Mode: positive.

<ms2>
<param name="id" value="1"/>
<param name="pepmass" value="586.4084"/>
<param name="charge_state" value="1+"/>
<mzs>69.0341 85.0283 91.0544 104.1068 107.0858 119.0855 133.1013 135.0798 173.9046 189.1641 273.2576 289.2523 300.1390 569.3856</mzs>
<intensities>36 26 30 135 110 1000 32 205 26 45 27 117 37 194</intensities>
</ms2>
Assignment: Formula only (level 4): ion C35H56NO6+; adduct uncertain. tR 2.5 min.
Fragment ions: 107.0858 C8H11+ | 119.0855 C9H11+ | 135.0798 C9H11O+ | 189.1641 C14H21+ | 289.2523 C20H33O+ | 569.3856 C35H53O6+

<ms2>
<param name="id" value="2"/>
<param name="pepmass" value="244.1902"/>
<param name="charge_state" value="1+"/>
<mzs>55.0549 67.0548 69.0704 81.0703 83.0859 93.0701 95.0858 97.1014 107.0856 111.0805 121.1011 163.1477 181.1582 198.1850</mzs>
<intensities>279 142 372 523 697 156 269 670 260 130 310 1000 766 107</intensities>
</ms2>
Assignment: Ion formula C13H26NO3+; adduct and structure open. Confidence 1.00. tR 2.6 min.
Fragment ions: 55.0549 C4H7+ | 67.0548 C5H7+ | 69.0704 C5H9+ | 81.0703 C6H9+ | 83.0859 C6H11+ | 93.0701 C7H9+ | 95.0858 C7H11+ | 97.1014 C7H13+ | 107.0856 C8H11+ | 111.0805 C7H11O+ | 121.1011 C9H13+ | 163.1477 C12H19+ | 181.1582 C12H21O+ | 198.1850 C12H24NO+

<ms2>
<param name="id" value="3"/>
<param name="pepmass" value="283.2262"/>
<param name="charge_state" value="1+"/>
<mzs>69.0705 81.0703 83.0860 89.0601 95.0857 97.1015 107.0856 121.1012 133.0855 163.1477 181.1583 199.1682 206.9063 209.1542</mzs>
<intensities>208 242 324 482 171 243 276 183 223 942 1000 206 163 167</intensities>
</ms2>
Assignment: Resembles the [M+H-H2O]+ spectrum of FA 13:1;O2 (m/z 227.1642); the precursor differs by +C4H8. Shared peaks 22, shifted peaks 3. That gives C17H31O3+. The link is tentative. tR 3.0 min.
Fragment ions: 69.0705 C5H9+ | 81.0703 C6H9+ | 83.0860 C6H11+ | 95.0857 C7H11+ | 97.1015 C7H13+ | 107.0856 C8H11+ | 121.1012 C9H13+ | 163.1477 C12H19+ | 181.1583 C12H21O+

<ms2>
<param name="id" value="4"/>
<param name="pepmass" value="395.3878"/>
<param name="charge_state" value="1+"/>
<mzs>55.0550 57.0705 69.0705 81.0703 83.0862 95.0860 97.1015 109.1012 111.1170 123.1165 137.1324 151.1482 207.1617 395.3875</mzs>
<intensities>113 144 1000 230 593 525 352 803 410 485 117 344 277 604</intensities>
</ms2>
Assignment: Ion C26H51O2+, likely [M+H]+ of C26H50O2; structure open. Confidence 0.78. tR 3.0 min.
Fragment ions: 55.0550 C4H7+ | 57.0705 C4H9+ | 69.0705 C5H9+ | 81.0703 C6H9+ | 83.0862 C6H11+ | 95.0860 C7H11+ | 97.1015 C7H13+ | 109.1012 C8H13+ | 111.1170 C8H15+ | 123.1165 C9H15+ | 137.1324 C10H17+ | 151.1482 C11H19+ | 395.3875 precursor

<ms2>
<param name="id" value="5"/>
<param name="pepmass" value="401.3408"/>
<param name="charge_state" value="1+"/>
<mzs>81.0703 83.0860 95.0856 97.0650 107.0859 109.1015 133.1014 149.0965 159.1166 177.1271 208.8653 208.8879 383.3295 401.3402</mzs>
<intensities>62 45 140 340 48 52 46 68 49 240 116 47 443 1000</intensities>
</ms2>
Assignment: Ion formula C27H45O2+; adduct and structure open. Likely class: Steroids and steroid derivatives. Confidence 1.00. tR 3.3 min.
Fragment ions: 81.0703 C6H9+ | 83.0860 C6H11+ | 95.0856 C7H11+ | 97.0650 C6H9O+ | 107.0859 C8H11+ | 109.1015 C8H13+ | 133.1014 C10H13+ | 149.0965 C10H13O+ | 159.1166 C12H15+ | 177.1271 C12H17O+ | 383.3295 C27H43O+ | 401.3402 precursor

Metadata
Organism or sample type: Homo sapiens
MS platform: Q-Exactive HF
Study design: Metabolomic and lipidomic profiling of samples from people taking part in intensive mindfulness training retreats. Samples were collected before and after the training to look for molecular changes linked to mindfulness.
Title: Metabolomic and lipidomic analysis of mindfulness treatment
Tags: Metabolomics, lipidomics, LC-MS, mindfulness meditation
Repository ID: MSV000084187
